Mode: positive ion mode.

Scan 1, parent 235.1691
217.159	100 C15H21O+ (H2O lost)
235.169	29 C15H23O2+ precursor
218.162	16
86.097	3
126.128	3
121.102	3
147.117	3
90.977	3
133.102	2
179.107	2
107.086	2
159.117	1
115.076	1
72.081	1
Assignment: Composition C15H23O2+; not identified further. Confidence 1.00. RT = 4.1 min

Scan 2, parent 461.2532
81.034	100 C5H5O+
355.226	62 C23H31O3+
171.117	59 C13H15+
303.159	57 C18H23O4+
273.185	54 C18H25O2+
257.154	50 C17H21O2+
157.101	43 C12H13+
243.138	38 C16H19O2+
197.133	37 C15H17+
123.044	36 C7H7O2+
187.148	34 C14H19+
225.128	30 C16H17O+
239.143	27 C17H19O+
145.101	26 C11H13+
Assignment: Likely formula C26H36O7 ([M+H]+, ion C26H37O7+). Confidence 0.92. RT = 4.1 min

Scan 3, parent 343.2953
240.232	100 C15H30NO+
241.235	15
89.060	6
90.977	5
291.196	5
91.889	4
109.065	4 C7H9O+
109.101	4
95.085	4
133.086	4
291.311	3
93.070	3
57.070	3
123.080	2
Assignment: Composition C19H39N2O3+; not identified further. Likely class: Carboxylic acids and derivatives. Confidence 1.00. RT = 4.2 min

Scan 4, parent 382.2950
322.274	100 C20H36NO2+ (C2H4O2 lost)
382.295	52 C22H40NO4+ precursor
276.232	30 C18H30NO+
323.277	27
81.070	19 C6H9+
93.070	19 C7H9+
64.978	17
364.285	16 C22H38NO3+ (H2O lost)
107.086	15 C8H11+
121.101	15 C9H13+
277.217	13 C18H29O2+
259.205	13
71.086	11 C5H11+
131.085	10 C10H11+
Assignment: Composition C22H40NO4+; not identified further. Confidence 0.99. RT = 4.3 min

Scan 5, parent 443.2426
95.049	100 C6H7O+
99.044	27 C5H7O2+
389.210	18
123.081	16 C8H11O+
443.243	15 C26H35O6+ precursor
81.034	14 C5H5O+
133.101	14 C10H13+
407.221	13 C26H31O4+ (2 H2O lost)
211.112	13 C15H15O+
95.085	12 C7H11+
237.127	12 C17H17O+
121.101	12 C9H13+
97.101	12 C7H13+
81.070	12 C6H9+
Assignment: Composition C26H35O6+; not identified further. Confidence 1.00. RT = 4.3 min

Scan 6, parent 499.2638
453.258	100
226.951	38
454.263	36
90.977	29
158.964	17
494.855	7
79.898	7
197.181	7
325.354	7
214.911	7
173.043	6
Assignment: No annotation. RT = 4.3 min

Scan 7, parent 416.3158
76.039	100 C2H6NO2+
323.273	27 C24H35+ (C2H7NO3 lost)
85.065	23 C5H9O+
107.086	17 C8H11+
81.070	15 C6H9+
95.085	12 C7H11+
341.285	12 C24H37O+ (C2H5NO2 lost)
135.117	12 C10H15+
416.315	11 C26H42NO3+ precursor
109.101	10 C8H13+
161.132	10 C12H17+
147.117	10 C11H15+
187.148	10 C14H19+
213.164	9 C16H21+
Assignment: Composition C26H42NO3+; not identified further. Likely class: Steroids and steroid derivatives. Confidence 1.00. RT = 4.3 min

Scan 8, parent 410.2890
410.290	100 C23H40NO5+ precursor
109.101	59 C8H13+
67.054	41 C5H7+
60.081	39 C3H10N+
189.164	38 C14H21+
133.101	36 C10H13+
85.029	34 C4H5O2+
81.070	25 C6H9+
119.086	23 C9H11+
95.085	20 C7H11+
91.054	20 C7H7+
107.086	17 C8H11+
99.080	17 C6H11O+
71.086	15 C5H11+
Assignment: [M+H]+ of CAR 16:3;O, C23H39NO5 (rule-based lipid annotation). Only the carbons, unsaturation and extra oxygens of the chain are known. RT = 4.3 min

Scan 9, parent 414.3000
76.039	100 C2H6NO2+
414.300	56 C26H40NO3+ precursor
215.179	41 C16H23+
201.164	39 C15H21+
339.268	35 C24H35O+ (C2H5NO2 lost)
158.081	31 C7H12NO3+
135.117	28 C10H15+
161.132	27 C12H17+
81.070	22 C6H9+
107.086	22 C8H11+
95.085	22 C7H11+
175.148	22 C13H19+
119.086	22 C9H11+
147.117	20 C11H15+
Assignment: Composition C26H40NO3+; not identified further. Confidence 1.00. RT = 4.4 min

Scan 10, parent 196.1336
196.133	100 C11H18NO2+ precursor
150.128	70 C10H16N+ (CH2O2 lost)
94.065	38 C6H8N+
82.065	9 C5H8N+
151.131	8
140.071	8 C7H10NO2+ (C4H8 lost)
89.060	8
108.081	8 C7H10N+ (C4H8O2 lost)
149.961	7
113.964	6
172.977	5
131.951	5
121.101	4 C9H13+ (C2H5NO2 lost)
95.068	4
Assignment: Composition C11H18NO2+; not identified further. Confidence 0.99. RT = 4.4 min

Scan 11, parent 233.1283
233.128	100 C13H17N2O2+ precursor
191.118	16 C11H15N2O+ (C2H2O lost)
192.102	6 C11H14NO2+ (C2H3N lost)
174.092	3 C11H12NO+ (C2H5NO lost)
150.091	3 C9H12NO+ (C4H5NO lost)
215.118	3 C13H15N2O+ (H2O lost)
163.087	3 C9H11N2O+ (C4H6O lost)
217.108	3
192.122	2
97.065	2 C6H9O+
164.107	2 C10H14NO+ (C3H3NO lost)
164.930	2
217.159	2
90.977	2
Assignment: Composition C13H17N2O2+; not identified further. Confidence 1.00. RT = 4.4 min

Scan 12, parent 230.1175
230.117	100 C14H16NO2+ precursor
184.112	58 C13H14N+ (CH2O2 lost)
91.054	21 C7H7+
131.049	13 C9H7O+ (C5H9NO lost)
185.115	10
103.054	9 C8H7+
82.065	9 C5H8N+
107.049	8 C7H7O+
94.065	6 C6H8N+
182.096	5 C13H12N+ (CH4O2 lost)
97.065	5 C6H9O+
212.165	5
95.086	4 C7H11+
69.070	4 C5H9+
Assignment: Likely formula C14H15NO2 ([M+H]+, ion C14H16NO2+). Likely class: Phenylpropanoic acids. Confidence 0.96. RT = 4.4 min.
Possible structures for C14H15NO2 [M+H]+ (probability): 2-(2-methylpyrrol-1-yl)-3-phenylpropanoic acid, Cc1cccn1C(Cc1ccccc1)C(=O)O, p=35%; none of these, p=65%

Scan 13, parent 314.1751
229.086	100 C14H13O3+ (C5H11N lost)
112.076	82 C6H10NO+
169.065	51 C12H9O+
314.175	22 C19H24NO3+ precursor
197.060	18 C13H9O2+
90.977	16
230.089	15
69.070	15 C5H9+
86.096	13 C5H12N+
201.091	12 C13H13O2+
64.978	12
167.085	10 C13H11+
149.060	8 C9H9O2+
141.070	8 C11H9+
Assignment: Composition C19H24NO3+; not identified further. Likely class: Phenols. Confidence 1.00. RT = 4.4 min

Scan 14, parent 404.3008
229.143	100 C12H21O4+
81.070	98 C6H9+
109.101	93 C8H13+
67.055	86 C5H7+
277.216	69 C18H29O2+
173.117	67 C9H17O3+
95.085	63 C7H11+
125.096	57 C8H13O+
107.086	55 C8H11+
93.070	55 C7H9+
269.174	55
71.086	55 C5H11+
97.101	47 C7H13+
105.070	43 C8H9+
Assignment: Likely formula C21H38O6 ([M+NH4]+, ion C21H42NO6+). Confidence 0.97. RT = 4.5 min

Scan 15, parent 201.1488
109.101	100 C8H13+ (C3H8O3 lost)
67.055	58 C5H7+
173.117	19 C9H17O3+ (C2H4 lost)
155.107	16 C9H15O2+ (C2H6O lost)
110.105	10
95.085	9 C7H11+
119.086	8 C9H11+ (C2H10O3 lost)
131.975	7
81.070	6 C6H9+
137.096	6 C9H13O+ (C2H8O2 lost)
83.086	4
71.049	3
111.080	3
93.070	3
Assignment: Likely formula C11H20O3 ([M+H]+, ion C11H21O3+). Confidence 0.96. RT = 4.7 min.
Possible structures for C11H20O3 [M+H]+ (probability): Ethyl 9-oxononanoate, CCOC(=O)CCCCCCCC=O, p=10%; none of these, p=90%

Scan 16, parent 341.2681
277.216	100
81.070	83 C6H9+
67.055	75 C5H7+
93.070	73 C7H9+
109.101	71 C8H13+
95.086	66 C7H11+
113.096	61 C7H13O+
165.128	58 C11H17O+
85.101	51 C6H13+
107.086	49 C8H11+
149.133	48 C11H17+
135.117	47 C10H15+
173.117	43
69.070	39 C5H9+
Assignment: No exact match. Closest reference: FA 18:2;O ([M+H]+ 297.2424), shifted by +44.0262 (+C2H4O). That gives C20H36O4 ([M+H]+). The formula is firmer than the structure. RT = 4.7 min

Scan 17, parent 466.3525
395.294	100 C27H39O2+ (H9NO3 lost)
413.305	42 C27H41O3+ (2 H2O + NH3 lost)
145.101	40 C11H13+
313.216	30
396.297	28
377.284	27 C27H37O+ (H11NO4 lost)
143.086	26 C11H11+
287.200	24
251.179	23 C19H23+
169.101	21 C13H13+
109.101	20 C8H13+
95.086	19 C7H11+
269.189	15
431.314	15
Assignment: Level 3: related to the [M+NH4]+ ion of trihydroxycholestanoic acid, CC(CCCC(C)C1CCC2C3C(O)CC4CC(O)CCC4(C)C3CC(O)C12C)C(=O)O, with -H2 (-2.0157 Da). That gives C27H44O5 ([M+NH4]+). The link is tentative. RT = 4.7 min

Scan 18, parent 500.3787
89.060	100 C4H9O2+
133.086	62 C6H13O3+
71.086	32 C5H11+
142.939	25
177.112	17 C8H17O4+
57.070	13 C4H9+
371.228	10 C16H35O9+
90.977	7
348.383	6
136.115	6
140.069	6
261.023	6
464.916	6
446.818	6
Assignment: Likely formula C24H50O9 ([M+NH4]+, ion C24H54NO9+). Confidence 0.95. RT = 4.8 min.
Possible structures for C24H50O9 [M+NH4]+ (probability): CCCCCCCCOCCOCCOCCOCCOCCOCCOCCOCCO, p=30%; CCCCC(CC)COCCOCCOCCOCCOCCOCCOCCOCCO, p=3%; none of these, p=67%

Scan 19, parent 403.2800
145.061	100 C5H9N2O3+
106.050	52 C3H8NO3+
298.237	24 C17H32NO3+
223.206	20 C15H27O+
385.270	18 C20H37N2O5+ (H2O lost)
252.232	14 C16H30NO+
367.259	12 C20H35N2O4+ (2 H2O lost)
83.086	11 C6H11+
60.045	11 C2H6NO+
293.211	9 C18H29O3+
97.101	9 C7H13+
116.034	8 C4H6NO3+
146.064	7
121.101	7 C9H13+
Assignment: Likely formula C20H38N2O6 ([M+H]+, ion C20H39N2O6+). Likely class: Carboxylic acids and derivatives. Confidence 0.97. RT = 4.9 min.
Possible structures for C20H38N2O6 [M+H]+ (probability): CC(C)CCCCCCCCCC(O)CC(=O)NCC(=O)NC(CO)C(=O)O (in silico), p=12%; CCCCCCCCCCCCC(O)CC(=O)NCC(=O)NC(CO)C(=O)O (in silico), p=6%; none of these, p=82%

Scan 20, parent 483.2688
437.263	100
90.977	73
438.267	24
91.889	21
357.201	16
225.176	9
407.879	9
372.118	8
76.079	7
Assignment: Unassigned. RT = 4.9 min

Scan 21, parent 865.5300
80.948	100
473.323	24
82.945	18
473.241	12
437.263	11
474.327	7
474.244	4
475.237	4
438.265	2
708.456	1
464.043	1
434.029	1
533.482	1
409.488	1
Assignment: No confident match or formula. RT = 5.0 min

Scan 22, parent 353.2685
261.221	100 C18H29O+ (C3H8O3 lost)
95.085	72 C7H11+
81.070	68 C6H9+
67.055	53 C5H7+
93.070	52 C7H9+
135.117	51 C10H15+
243.211	49 C18H27+
121.101	49 C9H13+
109.101	41 C8H13+
107.086	39 C8H11+
149.132	34 C11H17+
79.054	30 C6H7+
163.148	28 C12H19+
173.133	28 C13H17+
Assignment: [M+H]+ of MG 18:3, C21H36O4. Confidence 0.93. RT = 5.0 min

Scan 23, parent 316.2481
76.040	100 C2H6NO2+
298.238	22 C17H32NO3+ (H2O lost)
135.117	18 C10H15+
97.101	14 C7H13+
90.977	11
83.086	11 C6H11+
121.101	11 C9H13+
81.070	11 C6H9+
205.195	10 C15H25+
69.070	9 C5H9+
107.086	8 C8H11+
95.085	7 C7H11+
223.206	7 C15H27O+ (C2H7NO3 lost)
97.065	7 C6H9O+
Assignment: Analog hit: 3-hydroxyhexadecanoyl glycine | CCCCCCCCCCCCCC(O)CC(=O)NCC(=O)O | [M+H]+ | delta -14.0157 | -CH2. So [M+H]+ of C17H33NO4. Likely change: one CH2 fewer (demethylated form or lower homolog). The link is tentative. RT = 5.3 min

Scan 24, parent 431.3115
145.061	100 C5H9N2O3+
106.050	57 C3H8NO3+
326.269	28 C19H36NO3+
298.274	25 C18H36NO2+
413.301	21 C22H41N2O5+ (H2O lost)
280.263	19 C18H34NO+
116.034	16 C4H6NO3+
90.977	16
119.086	14 C9H11+
60.045	13 C2H6NO+
395.290	10 C22H39N2O4+ (2 H2O lost)
158.964	10
81.070	9 C6H9+
327.272	9
Assignment: Likely formula C22H42N2O6 ([M+H]+, ion C22H43N2O6+). Likely class: Carboxylic acids and derivatives. Confidence 0.98. RT = 5.4 min.
Possible structures for C22H42N2O6 [M+H]+ (probability): N-3-hydroxy-13-methyl-hexadecanoyl glycyl-serine, CC(C)CCCCCCCCCCCC(O)CC(=O)NCC(=O)NC(CO)C(=O)O, p=30%; CCCCCCCCCCCCCCC(O)CC(=O)NCC(=O)NC(CO)C(=O)O (in silico), p=3%; CCCC(C)CCCCCCCCCC(O)CC(=O)NCC(=O)NC(CO)C(=O)O, p=3%; none of these, p=64%

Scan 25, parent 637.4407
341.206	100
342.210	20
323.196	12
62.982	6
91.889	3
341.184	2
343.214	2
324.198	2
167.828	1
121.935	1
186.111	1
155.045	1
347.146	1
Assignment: Unassigned. RT = 5.4 min

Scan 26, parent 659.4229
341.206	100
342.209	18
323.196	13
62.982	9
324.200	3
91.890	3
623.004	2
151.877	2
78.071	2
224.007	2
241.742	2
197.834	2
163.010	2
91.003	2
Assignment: Unassigned. RT = 5.4 min

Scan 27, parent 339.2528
275.200	100 C18H27O2+ (C2H8O2 lost)
71.086	48 C5H11+
83.086	45 C6H11+
95.086	40 C7H11+
323.196	39
57.070	39 C4H9+
133.101	39 C10H13+
93.070	37 C7H9+
125.096	36 C8H13O+
163.112	34 C11H15O+
111.080	34 C7H11O+
67.055	33 C5H7+
203.128	33 C10H19O4+
99.080	32 C6H11O+
Assignment: Composition C20H35O4+; not identified further. Confidence 1.00. RT = 5.5 min

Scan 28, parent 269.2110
85.065	100 C5H9O+
81.070	87 C6H9+
57.034	74 C3H5O+
159.117	52
149.133	49 C11H17+
93.070	49 C7H9+
67.055	43 C5H7+
95.085	39 C7H11+
135.117	37 C10H15+
177.127	28
133.101	21 C10H13+
107.086	20 C8H11+
83.086	18 C6H11+
79.054	18 C6H7+
Assignment: Ion formula probably C16H29O3+. Confidence 0.86. RT = 5.5 min

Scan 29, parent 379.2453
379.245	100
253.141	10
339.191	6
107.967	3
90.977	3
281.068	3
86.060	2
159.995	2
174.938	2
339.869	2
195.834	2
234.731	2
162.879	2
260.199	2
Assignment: Unknown. RT = 5.5 min

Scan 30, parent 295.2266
179.143	100 C12H19O+
71.086	43 C5H11+
135.117	39 C10H15+
93.070	36 C7H9+
99.080	30 C6H11O+
81.070	29 C6H9+
121.101	29 C9H13+
107.086	26 C8H11+
277.216	24 C18H29O2+ (H2O lost)
95.085	22 C7H11+
79.054	17 C6H7+
67.054	15 C5H7+
180.146	15
161.132	13 C12H17+
Assignment: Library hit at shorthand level: FA 18:3;O | C18H30O3 | [M+H]+. RT = 5.5 min

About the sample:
Source: Homo sapiens
Acquired on: Q Exactive
Run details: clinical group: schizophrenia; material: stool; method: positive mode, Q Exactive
Study: Schizophrenia and aging study
Tags: Metabolomics, Stool, LC/MS
Repository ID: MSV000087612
